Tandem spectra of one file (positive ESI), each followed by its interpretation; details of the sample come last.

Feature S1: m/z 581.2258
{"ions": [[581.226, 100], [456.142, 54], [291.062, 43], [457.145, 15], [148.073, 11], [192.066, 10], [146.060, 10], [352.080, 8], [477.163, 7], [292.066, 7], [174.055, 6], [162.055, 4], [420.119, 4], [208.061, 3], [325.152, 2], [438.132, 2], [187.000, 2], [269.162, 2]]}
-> C32H32F3N2O5+ fits the precursor and fragments; [M+H]+ of C32H31F3N2O5. Structure not assigned. Retention time: 4.9 min.
Peaks:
581.226 = C32H32F3N2O5+ precursor
456.142 = C25H21F3NO4+
438.132 = C25H19F3NO3+
192.066 = C10H10NO3+
174.055 = C10H8NO2+
162.055 = C9H8NO2+
146.060 = C9H8NO+

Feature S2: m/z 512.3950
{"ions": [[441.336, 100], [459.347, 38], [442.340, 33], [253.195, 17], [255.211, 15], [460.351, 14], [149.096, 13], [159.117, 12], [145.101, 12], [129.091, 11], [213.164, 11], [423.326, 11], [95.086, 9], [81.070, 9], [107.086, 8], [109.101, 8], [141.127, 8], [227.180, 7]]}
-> Ion C29H54NO6+, likely [M+NH4]+ of C29H50O6; structure open. Confidence 0.96. Retention time: 4.9 min.
Peaks:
459.347 = C29H47O4+ (loss of 2 H2O + NH3)
441.336 = C29H45O3+ (loss of H9NO3)
423.326 = C29H43O2+ (loss of H11NO4)
255.211 = C19H27+
253.195 = C19H25+
227.180 = C17H23+
213.164 = C16H21+
159.117 = C12H15+
149.096 = C10H13O+
145.101 = C11H13+
141.127 = C9H17O+
129.091 = C7H13O2+
109.101 = C8H13+
107.086 = C8H11+
95.086 = C7H11+
81.070 = C6H9+

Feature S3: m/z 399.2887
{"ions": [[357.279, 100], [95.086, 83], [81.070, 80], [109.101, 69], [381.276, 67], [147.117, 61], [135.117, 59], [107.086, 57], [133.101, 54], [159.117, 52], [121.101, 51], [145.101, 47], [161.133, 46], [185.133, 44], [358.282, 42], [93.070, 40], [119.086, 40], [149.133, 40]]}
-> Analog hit: a known compound | CCOC(=O)CCC(C)C1CCC2C3CCC4CC(O)CCC4(C)C3CC(O)C12C | [M+H-H2O]+ | delta -4.0313 | -H4. That gives C26H39O3+. The formula is firmer than the structure. Retention time: 4.9 min.
Peaks:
357.279 = C24H37O2+ (loss of C2H2O)
185.133 = C14H17+
161.133 = C12H17+
159.117 = C12H15+
149.133 = C11H17+
147.117 = C11H15+
145.101 = C11H13+
135.117 = C10H15+
133.101 = C10H13+
121.101 = C9H13+
119.086 = C9H11+
109.101 = C8H13+
107.086 = C8H11+
95.086 = C7H11+
93.070 = C7H9+
81.070 = C6H9+

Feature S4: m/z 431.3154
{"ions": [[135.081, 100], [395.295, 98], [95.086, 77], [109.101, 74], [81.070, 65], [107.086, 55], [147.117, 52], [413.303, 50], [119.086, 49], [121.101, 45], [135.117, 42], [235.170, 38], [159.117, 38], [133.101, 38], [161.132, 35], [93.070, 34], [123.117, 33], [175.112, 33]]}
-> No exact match. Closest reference: Deoxycholic acid, CC(CCC(=O)O)C1CCC2C3CCC4CC(O)CCC4(C)C3CC(O)C12C ([M+H-H2O]+ 375.2894), shifted by +56.0262 (+C3H4O). That gives C27H43O4+. The scaffold is a hypothesis. Retention time: 4.9 min.
Peaks:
413.303 = C27H41O3+ (loss of H2O)
395.295 = C27H39O2+ (loss of 2 H2O)
175.112 = C12H15O+
161.132 = C12H17+
159.117 = C12H15+
147.117 = C11H15+
135.117 = C10H15+
135.081 = C9H11O+
133.101 = C10H13+
123.117 = C9H15+
121.101 = C9H13+
119.086 = C9H11+
109.101 = C8H13+
107.086 = C8H11+
95.086 = C7H11+
93.070 = C7H9+
81.070 = C6H9+

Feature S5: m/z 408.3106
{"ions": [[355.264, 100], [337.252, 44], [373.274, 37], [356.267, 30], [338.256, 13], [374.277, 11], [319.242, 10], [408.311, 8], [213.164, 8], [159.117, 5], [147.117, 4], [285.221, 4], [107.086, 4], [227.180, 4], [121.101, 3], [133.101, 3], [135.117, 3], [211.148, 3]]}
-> Composition C24H42NO4+; not identified further. Confidence 1.00. Retention time: 5.0 min.
Peaks:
408.311 = C24H42NO4+ precursor
373.274 = C24H37O3+ (loss of H2O + NH3)
355.264 = C24H35O2+ (loss of 2 H2O + NH3)
337.252 = C24H33O+ (loss of H9NO3)
319.242 = C24H31+ (loss of H11NO4)
213.164 = C16H21+
159.117 = C12H15+
147.117 = C11H15+

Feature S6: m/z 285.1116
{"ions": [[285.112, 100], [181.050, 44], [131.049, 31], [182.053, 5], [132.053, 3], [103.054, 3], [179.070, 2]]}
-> Level 3: related to the [M+H]+ ion of Pinocembrin, O=C1CC(c2ccccc2)Oc2cc(O)cc(O)c21, with +C2H4 (+28.0313 Da). That gives C17H16O4 ([M+H]+). The scaffold is a hypothesis. Retention time: 5.0 min.
Peaks:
285.112 = C17H17O4+ precursor
181.050 = C9H9O4+
179.070 = C10H11O3+
131.049 = C9H7O+
103.054 = C8H7+

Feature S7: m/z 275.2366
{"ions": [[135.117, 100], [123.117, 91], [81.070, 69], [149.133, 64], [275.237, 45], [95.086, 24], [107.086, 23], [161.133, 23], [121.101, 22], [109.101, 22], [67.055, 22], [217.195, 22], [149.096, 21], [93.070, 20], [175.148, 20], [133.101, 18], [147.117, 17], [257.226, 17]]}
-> Composition C19H31O+; not identified further. Confidence 1.00. Retention time: 5.0 min.
Peaks:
275.237 = C19H31O+ precursor
257.226 = C19H29+ (loss of H2O)
217.195 = C16H25+ (loss of C3H6O)
175.148 = C13H19+
161.133 = C12H17+
149.133 = C11H17+
149.096 = C10H13O+
147.117 = C11H15+
135.117 = C10H15+
133.101 = C10H13+
123.117 = C9H15+
121.101 = C9H13+
109.101 = C8H13+
107.086 = C8H11+
95.086 = C7H11+
93.070 = C7H9+
81.070 = C6H9+
67.055 = C5H7+

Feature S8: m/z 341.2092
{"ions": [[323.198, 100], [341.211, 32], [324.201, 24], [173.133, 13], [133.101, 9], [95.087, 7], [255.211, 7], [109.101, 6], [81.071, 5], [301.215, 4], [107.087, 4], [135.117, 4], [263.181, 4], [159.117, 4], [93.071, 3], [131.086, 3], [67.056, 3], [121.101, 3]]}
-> Ion C20H30NaO3+, likely [M+Na]+ of C20H30O3; structure open. Confidence 0.84. Retention time: 5.2 min.
Peaks:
341.211 = C20H30NaO3+ precursor
323.198 = C20H28NaO2+ (loss of H2O)
255.211 = C19H27+ (loss of CH3NaO3)
173.133 = C13H17+
135.117 = C10H15+
133.101 = C10H13+
109.101 = C8H13+
Candidates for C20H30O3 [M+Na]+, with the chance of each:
12-Hydroxyabietic acid, CC(C)C1=CC2=CCC3C(C)(C(=O)O)CCCC3(C)C2CC1O: 0.06
(Ent-7alpha)-7-Hydroxy-8(14),15-pimaradien-19-oic acid, C=CC1(C)C=C2C(O)CC3C(C)(C(=O)O)CCCC3(C)C2CC1: 0.06
something else: 0.88

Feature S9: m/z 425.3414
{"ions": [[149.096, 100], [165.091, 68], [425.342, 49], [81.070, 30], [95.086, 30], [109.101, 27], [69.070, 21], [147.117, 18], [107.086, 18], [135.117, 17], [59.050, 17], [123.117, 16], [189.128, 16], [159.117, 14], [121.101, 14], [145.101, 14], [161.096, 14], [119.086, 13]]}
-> Composition C29H45O2+; not identified further. Class: Prenol lipids. Confidence 1.00. Retention time: 5.2 min.
Peaks:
425.342 = C29H45O2+ precursor
189.128 = C13H17O+
165.091 = C10H13O2+
161.096 = C11H13O+
159.117 = C12H15+
149.096 = C10H13O+
147.117 = C11H15+
145.101 = C11H13+
135.117 = C10H15+
123.117 = C9H15+
121.101 = C9H13+
119.086 = C9H11+
109.101 = C8H13+
107.086 = C8H11+
95.086 = C7H11+
81.070 = C6H9+
69.070 = C5H9+
59.050 = C3H7O+

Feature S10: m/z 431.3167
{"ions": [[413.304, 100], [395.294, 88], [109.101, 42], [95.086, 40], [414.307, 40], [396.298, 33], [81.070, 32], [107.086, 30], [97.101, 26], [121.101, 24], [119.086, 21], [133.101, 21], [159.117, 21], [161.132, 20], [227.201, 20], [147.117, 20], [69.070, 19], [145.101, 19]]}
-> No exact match. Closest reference: Deoxycholic acid, CC(CCC(=O)O)C1CCC2C3CCC4CC(O)CCC4(C)C3CC(O)C12C ([M+H-H2O]+ 375.2894), shifted by +56.0262 (+C3H4O). That gives C27H43O4+. The formula is firmer than the structure. Retention time: 5.3 min.
Peaks:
413.304 = C27H41O3+ (loss of H2O)
395.294 = C27H39O2+ (loss of 2 H2O)
161.132 = C12H17+
159.117 = C12H15+
147.117 = C11H15+
145.101 = C11H13+
133.101 = C10H13+
121.101 = C9H13+
119.086 = C9H11+
109.101 = C8H13+
107.086 = C8H11+
95.086 = C7H11+
81.070 = C6H9+
69.070 = C5H9+

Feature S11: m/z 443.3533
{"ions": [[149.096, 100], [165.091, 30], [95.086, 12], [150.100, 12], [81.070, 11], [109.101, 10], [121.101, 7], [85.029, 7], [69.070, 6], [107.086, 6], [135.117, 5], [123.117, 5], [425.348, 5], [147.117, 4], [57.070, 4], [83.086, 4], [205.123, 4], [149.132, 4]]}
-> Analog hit: 11-oxo-alpha-amyrin | CC1CCC2(C)CCC3(C)C(=CC(=O)C4C5(C)CCC(O)C(C)(C)C5CCC43C)C2C1C | [M+H]+ | delta +1.9793 | +O -CH2. Ion C29H47O3+, neutral C29H46O3. The scaffold is a hypothesis. Retention time: 5.3 min.
Peaks:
165.091 = C10H13O2+
149.132 = C11H17+
149.096 = C10H13O+
147.117 = C11H15+
135.117 = C10H15+
123.117 = C9H15+
121.101 = C9H13+
109.101 = C8H13+
107.086 = C8H11+
95.086 = C7H11+
85.029 = C4H5O2+
83.086 = C6H11+
81.070 = C6H9+
69.070 = C5H9+
57.070 = C4H9+

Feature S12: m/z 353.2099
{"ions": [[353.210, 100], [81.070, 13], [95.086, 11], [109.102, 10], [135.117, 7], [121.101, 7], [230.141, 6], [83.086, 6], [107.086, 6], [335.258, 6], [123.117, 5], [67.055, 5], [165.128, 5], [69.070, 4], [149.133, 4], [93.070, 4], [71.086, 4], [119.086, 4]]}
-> Ion C21H30NaO3+, likely [M+Na]+ of C21H30O3; structure open. Confidence 0.72. Retention time: 5.3 min.
Peaks:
353.210 = C21H30NaO3+ precursor
165.128 = C11H17O+
149.133 = C11H17+
135.117 = C10H15+
123.117 = C9H15+
121.101 = C9H13+
119.086 = C9H11+
109.102 = C8H13+
107.086 = C8H11+
95.086 = C7H11+
93.070 = C7H9+
83.086 = C6H11+
81.070 = C6H9+
71.086 = C5H11+
69.070 = C5H9+
67.055 = C5H7+

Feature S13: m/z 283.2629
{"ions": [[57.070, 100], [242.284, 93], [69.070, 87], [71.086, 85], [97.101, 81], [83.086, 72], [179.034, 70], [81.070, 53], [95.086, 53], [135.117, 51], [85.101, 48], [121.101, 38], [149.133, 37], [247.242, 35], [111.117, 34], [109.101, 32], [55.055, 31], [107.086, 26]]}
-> Composition C18H35O2+; not identified further. Confidence 1.00. Retention time: 5.4 min.
Peaks:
247.242 = C18H31+ (loss of 2 H2O)
149.133 = C11H17+
135.117 = C10H15+
121.101 = C9H13+
111.117 = C8H15+
109.101 = C8H13+
107.086 = C8H11+
97.101 = C7H13+
95.086 = C7H11+
85.101 = C6H13+
83.086 = C6H11+
81.070 = C6H9+
71.086 = C5H11+
69.070 = C5H9+
57.070 = C4H9+
55.055 = C4H7+

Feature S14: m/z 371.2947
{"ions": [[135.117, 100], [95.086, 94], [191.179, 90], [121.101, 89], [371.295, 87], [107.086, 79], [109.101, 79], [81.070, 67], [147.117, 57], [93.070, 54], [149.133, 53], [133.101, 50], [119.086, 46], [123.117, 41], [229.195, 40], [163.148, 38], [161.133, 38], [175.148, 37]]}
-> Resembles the [M+H-2H2O]+ spectrum of Obeticholic acid (CCC1C(O)C2C3CCC(C(C)CCC(=O)O)C3(C)CCC2C2(C)CCC(O)CC12, m/z 385.3101); the precursor differs by -CH2. That gives C25H39O2+. The link is tentative. Retention time: 5.5 min.
Peaks:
371.295 = C25H39O2+ precursor
229.195 = C17H25+
191.179 = C14H23+
175.148 = C13H19+
163.148 = C12H19+
161.133 = C12H17+
149.133 = C11H17+
147.117 = C11H15+
135.117 = C10H15+
133.101 = C10H13+
123.117 = C9H15+
121.101 = C9H13+
119.086 = C9H11+
109.101 = C8H13+
107.086 = C8H11+
95.086 = C7H11+
93.070 = C7H9+
81.070 = C6H9+

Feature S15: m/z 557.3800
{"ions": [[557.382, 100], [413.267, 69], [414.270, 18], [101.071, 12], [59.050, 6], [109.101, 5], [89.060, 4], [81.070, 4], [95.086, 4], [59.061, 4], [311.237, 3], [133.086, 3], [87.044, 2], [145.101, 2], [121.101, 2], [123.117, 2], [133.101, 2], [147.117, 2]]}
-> Ion C32H54NaO6+, likely [M+Na]+ of C32H54O6; structure open. Confidence 0.90. Retention time: 5.5 min.
Peaks:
557.382 = C32H54NaO6+ precursor
413.267 = C24H38NaO4+
311.237 = C22H31O+
109.101 = C8H13+
95.086 = C7H11+
81.070 = C6H9+
59.050 = C3H7O+
Candidates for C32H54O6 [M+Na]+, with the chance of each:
CCCCCCCC(=O)OC1CCC2(C)C(C1)CC(O)C1C2CC(O)C2(C)C(C(C)CCC(=O)O)CCC12: 0.48
CCCCCCOC(=O)CCCC(C)(C)c1cc(O)c(C(C)(C)CCCC(=O)OCCCCCC)cc1O: 0.09
something else: 0.43

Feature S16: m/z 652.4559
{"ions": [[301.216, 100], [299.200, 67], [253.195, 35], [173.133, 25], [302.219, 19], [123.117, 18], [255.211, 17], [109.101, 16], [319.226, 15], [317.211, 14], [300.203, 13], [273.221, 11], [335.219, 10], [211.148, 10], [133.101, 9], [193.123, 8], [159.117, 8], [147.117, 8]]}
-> Ion C40H62NO6+, likely [M+NH4]+ of C40H58O6; structure open. Confidence 0.97. Retention time: 5.7 min.
Peaks:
319.226 = C20H31O3+
317.211 = C20H29O3+
301.216 = C20H29O2+
299.200 = C20H27O2+
273.221 = C19H29O+
255.211 = C19H27+
253.195 = C19H25+
211.148 = C16H19+
193.123 = C12H17O2+
173.133 = C13H17+
159.117 = C12H15+
147.117 = C11H15+
133.101 = C10H13+
123.117 = C9H15+
109.101 = C8H13+

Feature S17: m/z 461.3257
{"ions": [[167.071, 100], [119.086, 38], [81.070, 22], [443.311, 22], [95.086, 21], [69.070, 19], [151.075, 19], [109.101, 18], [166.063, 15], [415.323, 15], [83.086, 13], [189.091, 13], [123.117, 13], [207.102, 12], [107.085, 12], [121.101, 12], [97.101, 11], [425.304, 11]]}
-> Composition C28H45O5+; not identified further. Confidence 0.99. Retention time: 6.0 min.
Peaks:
425.304 = C28H41O3+ (loss of 2 H2O)
415.323 = C27H43O3+ (loss of CH2O2)
207.102 = C12H15O3+
189.091 = C12H13O2+
167.071 = C9H11O3+
166.063 = C9H10O3+•
151.075 = C9H11O2+
123.117 = C9H15+
121.101 = C9H13+
119.086 = C9H11+
109.101 = C8H13+
107.085 = C8H11+
97.101 = C7H13+
95.086 = C7H11+
83.086 = C6H11+
81.070 = C6H9+
69.070 = C5H9+

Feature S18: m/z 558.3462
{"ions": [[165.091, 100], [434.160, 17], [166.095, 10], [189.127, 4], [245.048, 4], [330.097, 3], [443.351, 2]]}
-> Ion C29H52NO7S+, likely [M+NH4]+ of C29H48O7S; structure open. Confidence 0.97. Retention time: 6.1 min.
Peaks:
189.127 = C13H17O+
165.091 = C10H13O2+
Candidates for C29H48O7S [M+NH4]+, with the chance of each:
Cc1c(C)c2c(c(C)c1OS(=O)(=O)O)CCC(C)(CCCC(C)CCCC(C)CCCC(C)C(=O)O)O2 (in silico): 0.18
something else: 0.82

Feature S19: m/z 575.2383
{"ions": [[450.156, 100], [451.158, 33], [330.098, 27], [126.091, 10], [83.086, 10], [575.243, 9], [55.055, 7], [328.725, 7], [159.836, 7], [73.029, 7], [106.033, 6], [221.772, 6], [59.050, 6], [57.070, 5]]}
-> C33H36FN2O4S+ fits the precursor and fragments; [M+H]+ of C33H35FN2O4S. Structure not assigned. Retention time: 6.4 min.
Peaks:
575.243 = C33H36FN2O4S+ precursor
450.156 = C26H25FNO3S+
330.098 = C18H17FNO2S+
126.091 = C7H12NO+
106.033 = C3H8NOS+
83.086 = C6H11+
73.029 = C3H5O2+
59.050 = C3H7O+
57.070 = C4H9+
55.055 = C4H7+

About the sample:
Organism or sample type: Rattus norvegicus
Instrument: Q Exactive
Study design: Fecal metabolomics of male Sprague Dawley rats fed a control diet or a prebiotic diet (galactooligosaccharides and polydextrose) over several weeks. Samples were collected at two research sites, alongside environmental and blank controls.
Material: feces
Study: ONR RatStudy
Tags: Sleep Deprivation
